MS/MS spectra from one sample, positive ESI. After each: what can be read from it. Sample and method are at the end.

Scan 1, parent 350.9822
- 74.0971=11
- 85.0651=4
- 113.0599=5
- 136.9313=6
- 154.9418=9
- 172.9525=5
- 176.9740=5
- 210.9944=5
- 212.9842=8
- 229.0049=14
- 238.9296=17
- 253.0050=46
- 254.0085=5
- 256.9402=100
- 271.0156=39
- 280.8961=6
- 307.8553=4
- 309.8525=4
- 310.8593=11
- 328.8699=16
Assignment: Unassigned. It comes off at 49 s.

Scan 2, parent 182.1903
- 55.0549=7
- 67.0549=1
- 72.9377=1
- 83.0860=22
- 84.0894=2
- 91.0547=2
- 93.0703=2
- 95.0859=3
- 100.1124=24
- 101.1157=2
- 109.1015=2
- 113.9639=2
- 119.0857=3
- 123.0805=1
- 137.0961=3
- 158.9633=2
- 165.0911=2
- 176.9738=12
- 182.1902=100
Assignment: The ion is C12H24N+. It comes off at 155 s.
Peaks: 182.1902 precursor | 109.1015 C8H13+ | 100.1124 C6H14N+ | 95.0859 C7H11+ | 93.0703 C7H9+ | 83.0860 C6H11+ | 67.0549 C5H7+ | 55.0549 C4H7+

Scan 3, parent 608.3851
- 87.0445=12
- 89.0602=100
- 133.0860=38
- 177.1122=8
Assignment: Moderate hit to HO-PEG13-OH, OCCOCCOCCOCCOCCOCCOCCOCCOCCOCCOCCOCCOCCO; C26H54O14 as [M+NH4]+. The formula is firmer than the structure. It comes off at 144 s.
Peaks: 177.1122 C8H17O4+ | 89.0602 C4H9O2+ | 87.0445 C4H7O2+

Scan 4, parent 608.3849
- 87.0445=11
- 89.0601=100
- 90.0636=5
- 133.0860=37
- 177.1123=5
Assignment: Formula C26H54O14, ion [M+NH4]+. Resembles HO-PEG13-OH (OCCOCCOCCOCCOCCOCCOCCOCCOCCOCCOCCOCCOCCO) but not peak for peak; possibly an isomer. It comes off at 170 s.
Peaks: 177.1123 C8H17O4+ | 89.0601 C4H9O2+ | 87.0445 C4H7O2+

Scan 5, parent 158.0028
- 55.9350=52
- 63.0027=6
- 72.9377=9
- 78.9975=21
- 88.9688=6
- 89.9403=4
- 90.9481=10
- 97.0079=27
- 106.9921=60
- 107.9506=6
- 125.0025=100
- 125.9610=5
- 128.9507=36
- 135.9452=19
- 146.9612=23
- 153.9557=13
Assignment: Unassigned. It comes off at 194 s.

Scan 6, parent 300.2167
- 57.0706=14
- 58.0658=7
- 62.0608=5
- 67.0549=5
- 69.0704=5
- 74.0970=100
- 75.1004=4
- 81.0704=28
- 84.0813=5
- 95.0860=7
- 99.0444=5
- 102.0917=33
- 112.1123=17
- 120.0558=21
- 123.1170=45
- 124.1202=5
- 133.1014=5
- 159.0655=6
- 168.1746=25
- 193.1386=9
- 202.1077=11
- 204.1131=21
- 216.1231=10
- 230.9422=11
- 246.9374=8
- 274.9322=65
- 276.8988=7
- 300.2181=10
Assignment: The ion is C16H30NO4+. It comes off at 140 s.
Peaks: 300.2181 precursor | 216.1231 C10H18NO4+ | 202.1077 C9H16NO4+ | 168.1746 C11H22N+ | 159.0655 C7H11O4+ | 123.1170 C9H15+ | 99.0444 C5H7O2+ | 95.0860 C7H11+ | 81.0704 C6H9+ | 69.0704 C5H9+ | 67.0549 C5H7+ | 57.0706 C4H9+

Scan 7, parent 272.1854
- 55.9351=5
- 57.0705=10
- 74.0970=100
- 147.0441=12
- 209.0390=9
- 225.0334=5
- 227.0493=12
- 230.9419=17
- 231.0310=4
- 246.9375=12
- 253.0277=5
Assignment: The ion is C14H26NO4+. It comes off at 156 s.
Peaks: 147.0441 C9H7O2+ | 57.0705 C4H9+

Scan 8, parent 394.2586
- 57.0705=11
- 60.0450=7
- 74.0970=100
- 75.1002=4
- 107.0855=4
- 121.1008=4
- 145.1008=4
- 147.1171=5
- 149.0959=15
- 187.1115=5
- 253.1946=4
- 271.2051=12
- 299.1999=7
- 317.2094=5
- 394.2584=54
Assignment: The ion is C22H36NO5+. It comes off at 224 s.
Peaks: 394.2584 precursor | 253.1946 C19H25+ | 187.1115 C13H15O+ | 149.0959 C10H13O+ | 147.1171 C11H15+ | 145.1008 C11H13+ | 107.0855 C8H11+ | 74.0970 C4H12N+ | 60.0450 C2H6NO+ | 57.0705 C4H9+

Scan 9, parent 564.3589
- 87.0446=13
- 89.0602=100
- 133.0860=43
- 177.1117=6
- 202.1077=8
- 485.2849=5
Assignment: Level 3: C24H50O13 | [M+NH4]+ | dodecaethylene glycol or isomer | OCCOCCOCCOCCOCCOCCOCCOCCOCCOCCOCCOCCO. It comes off at 125 s.
Peaks: 177.1117 C8H17O4+ | 89.0602 C4H9O2+ | 87.0446 C4H7O2+

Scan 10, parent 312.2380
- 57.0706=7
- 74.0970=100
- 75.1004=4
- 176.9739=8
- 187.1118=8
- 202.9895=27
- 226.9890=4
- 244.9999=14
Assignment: Not annotated. It comes off at 57 s.

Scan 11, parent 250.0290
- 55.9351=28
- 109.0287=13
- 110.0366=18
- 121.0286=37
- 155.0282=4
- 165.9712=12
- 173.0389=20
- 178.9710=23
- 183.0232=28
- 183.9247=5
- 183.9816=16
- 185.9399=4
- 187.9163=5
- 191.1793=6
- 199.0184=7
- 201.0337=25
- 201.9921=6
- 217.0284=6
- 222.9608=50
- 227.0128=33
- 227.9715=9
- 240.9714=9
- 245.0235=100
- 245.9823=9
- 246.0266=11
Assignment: Unassigned. It comes off at 88 s.

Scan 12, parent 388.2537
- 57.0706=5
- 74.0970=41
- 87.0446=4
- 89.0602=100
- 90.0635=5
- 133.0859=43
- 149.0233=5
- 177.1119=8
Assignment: The ion is C16H38NO9+. It comes off at 113 s.
Peaks: 177.1119 C8H17O4+ | 149.0233 C8H5O3+ | 89.0602 C4H9O2+ | 87.0446 C4H7O2+ | 57.0706 C4H9+

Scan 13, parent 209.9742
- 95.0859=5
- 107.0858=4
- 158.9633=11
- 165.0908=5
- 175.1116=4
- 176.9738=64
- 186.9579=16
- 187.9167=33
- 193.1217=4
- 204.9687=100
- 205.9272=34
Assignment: No annotation. It comes off at 150 s.

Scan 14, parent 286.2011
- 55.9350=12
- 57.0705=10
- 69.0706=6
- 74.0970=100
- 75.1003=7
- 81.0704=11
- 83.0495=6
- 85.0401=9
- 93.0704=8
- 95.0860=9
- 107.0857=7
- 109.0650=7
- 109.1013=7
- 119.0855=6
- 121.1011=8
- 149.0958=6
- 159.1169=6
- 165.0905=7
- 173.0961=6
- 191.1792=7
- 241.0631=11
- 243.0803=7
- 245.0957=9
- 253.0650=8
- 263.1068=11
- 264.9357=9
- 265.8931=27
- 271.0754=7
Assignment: The ion is C15H28NO4+. It comes off at 131 s.
Peaks: 191.1792 C14H23+ | 173.0961 C12H13O+ | 159.1169 C12H15+ | 149.0958 C10H13O+ | 119.0855 C9H11+ | 109.1013 C8H13+ | 109.0650 C7H9O+ | 107.0857 C8H11+ | 95.0860 C7H11+ | 93.0704 C7H9+ | 83.0495 C5H7O+ | 81.0704 C6H9+ | 69.0706 C5H9+ | 57.0705 C4H9+

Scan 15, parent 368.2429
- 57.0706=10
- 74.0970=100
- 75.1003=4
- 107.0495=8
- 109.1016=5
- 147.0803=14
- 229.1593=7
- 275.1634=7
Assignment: The ion is C20H34NO5+. It comes off at 226 s.
Peaks: 147.0803 C10H11O+ | 109.1016 C8H13+ | 107.0495 C7H7O+ | 57.0706 C4H9+

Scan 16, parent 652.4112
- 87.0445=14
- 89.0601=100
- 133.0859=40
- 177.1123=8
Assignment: Level 3: C28H58O15 | [M+NH4]+ | HO-PEG14-OH or isomer | OCCOCCOCCOCCOCCOCCOCCOCCOCCOCCOCCOCCOCCOCCO. It comes off at 179 s.
Peaks: 177.1123 C8H17O4+ | 89.0601 C4H9O2+ | 87.0445 C4H7O2+

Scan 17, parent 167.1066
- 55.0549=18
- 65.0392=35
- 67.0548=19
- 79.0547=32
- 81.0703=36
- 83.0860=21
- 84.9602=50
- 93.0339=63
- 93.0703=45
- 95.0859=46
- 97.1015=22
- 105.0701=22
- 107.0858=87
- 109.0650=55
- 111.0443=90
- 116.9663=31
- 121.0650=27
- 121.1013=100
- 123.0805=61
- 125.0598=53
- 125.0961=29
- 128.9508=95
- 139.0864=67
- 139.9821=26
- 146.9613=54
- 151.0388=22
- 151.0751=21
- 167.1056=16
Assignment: Likely formula C10H14O2 ([M+H]+, ion C10H15O2+). It comes off at 114 s.
Peaks: 167.1056 precursor | 151.0751 C9H11O2+ | 125.0961 C8H13O+ | 125.0598 C7H9O2+ | 123.0805 C8H11O+ | 121.0650 C8H9O+ | 111.0443 C6H7O2+ | 109.0650 C7H9O+ | 107.0858 C8H11+ | 105.0701 C8H9+ | 97.1015 C7H13+ | 95.0859 C7H11+ | 93.0703 C7H9+ | 93.0339 C6H5O+ | 83.0860 C6H11+ | 81.0703 C6H9+ | 79.0547 C6H7+ | 67.0548 C5H7+ | 65.0392 C5H5+ | 55.0549 C4H7+

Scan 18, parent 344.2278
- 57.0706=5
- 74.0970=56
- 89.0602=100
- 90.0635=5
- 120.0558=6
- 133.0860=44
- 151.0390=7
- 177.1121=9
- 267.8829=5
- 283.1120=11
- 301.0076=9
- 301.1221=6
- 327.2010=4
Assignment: The ion is C14H34NO8+. It comes off at 98 s.
Peaks: 327.2010 C14H31O8+ | 177.1121 C8H17O4+ | 151.0390 C8H7O3+ | 89.0602 C4H9O2+ | 57.0706 C4H9+

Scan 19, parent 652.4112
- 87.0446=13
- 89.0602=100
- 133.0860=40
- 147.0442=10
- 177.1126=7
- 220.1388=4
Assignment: [M+NH4]+ of C28H58O15. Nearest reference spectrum HO-PEG14-OH, OCCOCCOCCOCCOCCOCCOCCOCCOCCOCCOCCOCCOCCOCCO; the fit is partial, so an isomer is as likely. It comes off at 157 s.
Peaks: 177.1126 C8H17O4+ | 89.0602 C4H9O2+ | 87.0446 C4H7O2+

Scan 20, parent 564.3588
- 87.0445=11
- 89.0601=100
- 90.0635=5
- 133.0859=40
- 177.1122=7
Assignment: Formula C24H50O13, ion [M+NH4]+. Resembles dodecaethylene glycol (OCCOCCOCCOCCOCCOCCOCCOCCOCCOCCOCCOCCO) but not peak for peak; possibly an isomer. It comes off at 162 s.
Peaks: 177.1122 C8H17O4+ | 89.0601 C4H9O2+ | 87.0445 C4H7O2+

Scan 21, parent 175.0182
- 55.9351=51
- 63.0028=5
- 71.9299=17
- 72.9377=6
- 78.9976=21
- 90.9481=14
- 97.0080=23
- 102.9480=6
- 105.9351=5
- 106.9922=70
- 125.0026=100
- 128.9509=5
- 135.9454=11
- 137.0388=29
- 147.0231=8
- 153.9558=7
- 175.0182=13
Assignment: Unknown. It comes off at 46 s.

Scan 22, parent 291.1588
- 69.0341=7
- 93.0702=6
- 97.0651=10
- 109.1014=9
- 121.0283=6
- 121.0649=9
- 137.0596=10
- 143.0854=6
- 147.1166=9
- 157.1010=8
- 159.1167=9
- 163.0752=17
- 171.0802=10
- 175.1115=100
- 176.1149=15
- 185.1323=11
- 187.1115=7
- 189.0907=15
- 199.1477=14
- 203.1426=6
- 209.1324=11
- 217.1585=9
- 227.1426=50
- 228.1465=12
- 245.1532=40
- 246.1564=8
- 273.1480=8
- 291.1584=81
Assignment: Likely formula C17H22O4 ([M+H]+, ion C17H23O4+). It comes off at 228 s.
Peaks: 291.1584 precursor | 245.1532 C16H21O2+ | 227.1426 C16H19O+ | 217.1585 C15H21O+ | 209.1324 C16H17+ | 203.1426 C14H19O+ | 199.1477 C15H19+ | 189.0907 C12H13O2+ | 187.1115 C13H15O+ | 185.1323 C14H17+ | 175.1115 C12H15O+ | 171.0802 C12H11O+ | 163.0752 C10H11O2+ | 159.1167 C12H15+ | 157.1010 C12H13+ | 147.1166 C11H15+ | 143.0854 C11H11+ | 137.0596 C8H9O2+ | 121.0649 C8H9O+ | 121.0283 C7H5O2+ | 109.1014 C8H13+ | 97.0651 C6H9O+ | 93.0702 C7H9+ | 69.0341 C4H5O+

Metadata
Source given for the study: environmental samples
Mass spectrometer: Q Exactive HF
Preparation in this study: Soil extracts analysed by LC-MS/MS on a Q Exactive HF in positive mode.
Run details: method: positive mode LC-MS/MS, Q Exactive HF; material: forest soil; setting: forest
Project: Tuebingen Forest Soil Meta-Metabolome
Keywords: Soil, Meta-Metabolome
